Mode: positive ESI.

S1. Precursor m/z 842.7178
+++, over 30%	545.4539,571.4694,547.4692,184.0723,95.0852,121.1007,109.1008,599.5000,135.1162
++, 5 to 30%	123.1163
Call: Level 3: TG 50:5 | C53H92O6 | [M+NH4]+. Retention time: 67.1 min.
Peak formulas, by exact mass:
  m/z 95.0852 C7H11+
  m/z 109.1008 C8H13+
  m/z 121.1007 C9H13+
  m/z 123.1163 C9H15+
  m/z 135.1162 C10H15+
  m/z 545.4539 C35H61O4+
  m/z 547.4692 C35H63O4+
  m/z 571.4694 C37H63O4+
  m/z 599.5000 C39H67O4+

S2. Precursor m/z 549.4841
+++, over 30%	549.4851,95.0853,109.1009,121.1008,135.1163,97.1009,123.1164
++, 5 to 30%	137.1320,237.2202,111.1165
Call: Likely formula C35H66O5 ([M+H-H2O]+, ion C35H65O4+). Likely class: Glycerolipids. (p = 0.92). Retention time: 68.7 min.
Peak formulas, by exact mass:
  m/z 95.0853 C7H11+
  m/z 97.1009 C7H13+
  m/z 109.1009 C8H13+
  m/z 111.1165 C8H15+
  m/z 121.1008 C9H13+
  m/z 123.1164 C9H15+
  m/z 135.1163 C10H15+
  m/z 137.1320 C10H17+
  m/z 237.2202 C16H29O+
  m/z 549.4851 C35H65O4+ precursor

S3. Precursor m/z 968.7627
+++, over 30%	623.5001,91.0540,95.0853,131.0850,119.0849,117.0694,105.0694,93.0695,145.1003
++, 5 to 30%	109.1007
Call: [M+NH4]+ of TG 60:12, C63H98O6 (rule-based lipid annotation). Retention time: 67.9 min.
Peak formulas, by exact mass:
  m/z 91.0540 C7H7+
  m/z 93.0695 C7H9+
  m/z 95.0853 C7H11+
  m/z 105.0694 C8H9+
  m/z 109.1007 C8H13+
  m/z 117.0694 C9H9+
  m/z 119.0849 C9H11+
  m/z 131.0850 C10H11+
  m/z 145.1003 C11H13+
  m/z 623.5001 C41H67O4+

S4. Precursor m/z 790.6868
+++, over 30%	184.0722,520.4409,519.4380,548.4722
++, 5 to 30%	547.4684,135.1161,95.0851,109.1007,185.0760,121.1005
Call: Lipid: TG 46:3 (C49H88O6, [M+NH4]+). Sum composition; the individual chains are not resolved. Retention time: 66.5 min.
Peak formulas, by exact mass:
  m/z 95.0851 C7H11+
  m/z 109.1007 C8H13+
  m/z 121.1005 C9H13+
  m/z 135.1161 C10H15+
  m/z 519.4380 C33H59O4+
  m/z 547.4684 C35H63O4+

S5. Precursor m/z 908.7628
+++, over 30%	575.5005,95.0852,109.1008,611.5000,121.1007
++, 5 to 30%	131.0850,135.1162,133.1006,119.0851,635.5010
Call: Lipid: TG 55:7 (C58H98O6, [M+NH4]+). Retention time: 68.5 min.
Peak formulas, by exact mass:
  m/z 95.0852 C7H11+
  m/z 109.1008 C8H13+
  m/z 119.0851 C9H11+
  m/z 121.1007 C9H13+
  m/z 131.0850 C10H11+
  m/z 133.1006 C10H13+
  m/z 135.1162 C10H15+
  m/z 575.5005 C37H67O4+
  m/z 611.5000 C40H67O4+
  m/z 635.5010 C42H67O4+

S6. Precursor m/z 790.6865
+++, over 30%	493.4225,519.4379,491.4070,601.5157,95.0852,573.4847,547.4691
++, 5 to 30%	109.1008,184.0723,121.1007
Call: Level 3: TG 46:3 | C49H88O6 | [M+NH4]+. Retention time: 66.7 min.
Peak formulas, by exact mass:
  m/z 95.0852 C7H11+
  m/z 109.1008 C8H13+
  m/z 121.1007 C9H13+
  m/z 491.4070 C31H55O4+
  m/z 493.4225 C31H57O4+
  m/z 519.4379 C33H59O4+
  m/z 547.4691 C35H63O4+
  m/z 573.4847 C37H65O4+
  m/z 601.5157 C39H69O4+

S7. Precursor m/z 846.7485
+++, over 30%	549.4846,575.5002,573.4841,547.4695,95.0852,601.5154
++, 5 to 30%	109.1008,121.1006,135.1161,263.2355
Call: Level 3: TG 50:3 | C53H96O6 | [M+NH4]+. Sum composition; the individual chains are not resolved. Retention time: 69.1 min.
Peak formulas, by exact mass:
  m/z 95.0852 C7H11+
  m/z 109.1008 C8H13+
  m/z 121.1006 C9H13+
  m/z 135.1161 C10H15+
  m/z 263.2355 C18H31O+
  m/z 547.4695 C35H63O4+
  m/z 549.4846 C35H65O4+
  m/z 573.4841 C37H65O4+
  m/z 575.5002 C37H67O4+
  m/z 601.5154 C39H69O4+

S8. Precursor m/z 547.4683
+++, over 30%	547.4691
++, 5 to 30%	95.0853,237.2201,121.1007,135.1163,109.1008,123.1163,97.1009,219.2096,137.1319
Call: Composition C35H63O4+; not identified further. Likely class: Glycerolipids. (p = 0.97). Retention time: 68.9 min.
Peak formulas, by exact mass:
  m/z 95.0853 C7H11+
  m/z 97.1009 C7H13+
  m/z 109.1008 C8H13+
  m/z 121.1007 C9H13+
  m/z 123.1163 C9H15+
  m/z 135.1163 C10H15+
  m/z 137.1319 C10H17+
  m/z 219.2096 C16H27+
  m/z 237.2201 C16H29O+
  m/z 547.4691 C35H63O4+ precursor

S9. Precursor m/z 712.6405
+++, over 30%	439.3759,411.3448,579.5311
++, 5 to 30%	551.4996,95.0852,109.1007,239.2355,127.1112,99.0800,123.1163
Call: Level 3: TG 40:0 | C43H82O6 | [M+NH4]+. Retention time: 66.4 min.
Peak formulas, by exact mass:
  m/z 95.0852 C7H11+
  m/z 99.0800 C6H11O+
  m/z 109.1007 C8H13+
  m/z 123.1163 C9H15+
  m/z 127.1112 C8H15O+
  m/z 239.2355 C16H31O+
  m/z 411.3448 C25H47O4+
  m/z 439.3759 C27H51O4+
  m/z 551.4996 C35H67O4+
  m/z 579.5311 C37H71O4+

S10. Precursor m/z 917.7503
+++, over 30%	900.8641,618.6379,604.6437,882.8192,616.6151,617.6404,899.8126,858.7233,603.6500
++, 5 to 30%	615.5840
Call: Unassigned. Retention time: 67.5 min.

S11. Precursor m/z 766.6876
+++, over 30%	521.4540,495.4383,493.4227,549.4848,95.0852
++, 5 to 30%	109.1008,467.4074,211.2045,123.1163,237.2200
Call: triacylglycerol; TG 44:1; C47H88O6; [M+NH4]+. Retention time: 67.5 min.
Peak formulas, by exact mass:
  m/z 95.0852 C7H11+
  m/z 109.1008 C8H13+
  m/z 123.1163 C9H15+
  m/z 211.2045 C14H27O+
  m/z 237.2200 C16H29O+
  m/z 467.4074 C29H55O4+
  m/z 493.4227 C31H57O4+
  m/z 495.4383 C31H59O4+
  m/z 521.4540 C33H61O4+
  m/z 549.4848 C35H65O4+

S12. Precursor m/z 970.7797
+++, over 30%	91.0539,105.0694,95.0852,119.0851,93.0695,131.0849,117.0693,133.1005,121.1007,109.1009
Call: Best ion formula, uncertain: C63H104NO6+. Retention time: 68.3 min.
Peak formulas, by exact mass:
  m/z 91.0539 C7H7+
  m/z 93.0695 C7H9+
  m/z 95.0852 C7H11+
  m/z 105.0694 C8H9+
  m/z 109.1009 C8H13+
  m/z 117.0693 C9H9+
  m/z 119.0851 C9H11+
  m/z 121.1007 C9H13+
  m/z 131.0849 C10H11+
  m/z 133.1005 C10H13+

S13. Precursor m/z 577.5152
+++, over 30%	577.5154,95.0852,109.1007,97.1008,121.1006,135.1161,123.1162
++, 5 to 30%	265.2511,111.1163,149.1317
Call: Composition C37H69O4+; not identified further. Likely class: Glycerolipids. (p = 1.00). Retention time: 66.5 min.
Peak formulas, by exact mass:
  m/z 95.0852 C7H11+
  m/z 97.1008 C7H13+
  m/z 109.1007 C8H13+
  m/z 111.1163 C8H15+
  m/z 121.1006 C9H13+
  m/z 123.1162 C9H15+
  m/z 135.1161 C10H15+
  m/z 149.1317 C11H17+
  m/z 265.2511 C18H33O+
  m/z 577.5154 C37H69O4+ precursor

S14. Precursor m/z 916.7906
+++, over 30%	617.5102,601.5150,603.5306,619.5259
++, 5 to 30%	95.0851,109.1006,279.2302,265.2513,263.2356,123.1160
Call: Composition C57H106NO7+; not identified further. Likely class: Glycerolipids. (p = 0.98). Retention time: 66.4 min.
Peak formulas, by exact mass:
  m/z 95.0851 C7H11+
  m/z 109.1006 C8H13+
  m/z 123.1160 C9H15+
  m/z 263.2356 C18H31O+
  m/z 265.2513 C18H33O+
  m/z 279.2302 C18H31O2+
  m/z 601.5150 C39H69O4+
  m/z 603.5306 C39H71O4+
  m/z 617.5102 C39H69O5+
  m/z 619.5259 C39H71O5+

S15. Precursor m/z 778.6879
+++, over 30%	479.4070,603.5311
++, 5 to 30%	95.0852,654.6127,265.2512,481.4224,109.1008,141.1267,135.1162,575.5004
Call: triacylglycerol; TG 45:2; C48H88O6; [M+NH4]+. Sum composition; the individual chains are not resolved. Retention time: 67.2 min.
Peak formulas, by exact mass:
  m/z 95.0852 C7H11+
  m/z 109.1008 C8H13+
  m/z 135.1162 C10H15+
  m/z 141.1267 C9H17O+
  m/z 265.2512 C18H33O+
  m/z 479.4070 C30H55O4+
  m/z 481.4224 C30H57O4+
  m/z 575.5004 C37H67O4+
  m/z 603.5311 C39H71O4+

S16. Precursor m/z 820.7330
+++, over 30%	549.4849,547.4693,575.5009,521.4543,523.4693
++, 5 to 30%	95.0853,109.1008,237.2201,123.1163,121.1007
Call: Lipid: TG 48:2 (C51H94O6, [M+NH4]+). Retention time: 68.9 min.
Peak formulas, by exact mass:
  m/z 95.0853 C7H11+
  m/z 109.1008 C8H13+
  m/z 121.1007 C9H13+
  m/z 123.1163 C9H15+
  m/z 237.2201 C16H29O+
  m/z 521.4543 C33H61O4+
  m/z 523.4693 C33H63O4+
  m/z 547.4693 C35H63O4+
  m/z 549.4849 C35H65O4+
  m/z 575.5009 C37H67O4+

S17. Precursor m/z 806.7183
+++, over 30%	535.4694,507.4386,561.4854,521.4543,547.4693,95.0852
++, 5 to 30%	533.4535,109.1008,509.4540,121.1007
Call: triacylglycerol; TG 47:2; C50H92O6; [M+NH4]+. Only the total of carbons and double bonds is known. Retention time: 68.3 min.
Peak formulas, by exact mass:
  m/z 95.0852 C7H11+
  m/z 109.1008 C8H13+
  m/z 121.1007 C9H13+
  m/z 507.4386 C32H59O4+
  m/z 509.4540 C32H61O4+
  m/z 521.4543 C33H61O4+
  m/z 533.4535 C34H61O4+
  m/z 535.4694 C34H63O4+
  m/z 547.4693 C35H63O4+
  m/z 561.4854 C36H65O4+

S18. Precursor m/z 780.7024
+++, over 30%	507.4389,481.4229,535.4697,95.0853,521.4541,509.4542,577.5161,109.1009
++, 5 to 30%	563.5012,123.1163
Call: [M+NH4]+ of TG 45:1, C48H90O6 (rule-based lipid annotation). Retention time: 68.2 min.
Peak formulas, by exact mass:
  m/z 95.0853 C7H11+
  m/z 109.1009 C8H13+
  m/z 123.1163 C9H15+
  m/z 481.4229 C30H57O4+
  m/z 507.4389 C32H59O4+
  m/z 509.4542 C32H61O4+
  m/z 521.4541 C33H61O4+
  m/z 535.4697 C34H63O4+
  m/z 563.5012 C36H67O4+
  m/z 577.5161 C37H69O4+

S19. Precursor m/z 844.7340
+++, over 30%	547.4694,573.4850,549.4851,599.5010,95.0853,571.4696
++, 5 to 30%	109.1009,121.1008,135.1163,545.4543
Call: [M+NH4]+ of TG 50:4, C53H94O6 (rule-based lipid annotation). Retention time: 68.2 min.
Peak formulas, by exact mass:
  m/z 95.0853 C7H11+
  m/z 109.1009 C8H13+
  m/z 121.1008 C9H13+
  m/z 135.1163 C10H15+
  m/z 545.4543 C35H61O4+
  m/z 547.4694 C35H63O4+
  m/z 549.4851 C35H65O4+
  m/z 571.4696 C37H63O4+
  m/z 573.4850 C37H65O4+
  m/z 599.5010 C39H67O4+

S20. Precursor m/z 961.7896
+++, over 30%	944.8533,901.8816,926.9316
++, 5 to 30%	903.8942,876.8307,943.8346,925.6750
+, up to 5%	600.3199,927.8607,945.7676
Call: No annotation. Retention time: 68.5 min.

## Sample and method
Sample origin: Mus musculus
Acquired on: LTQ Orbitrap Velos Pro
Run details: time: 2 days; method: lipidomics LC-MS/MS positive mode, LTQ Orbitrap Velos Pro; material: lung
Title: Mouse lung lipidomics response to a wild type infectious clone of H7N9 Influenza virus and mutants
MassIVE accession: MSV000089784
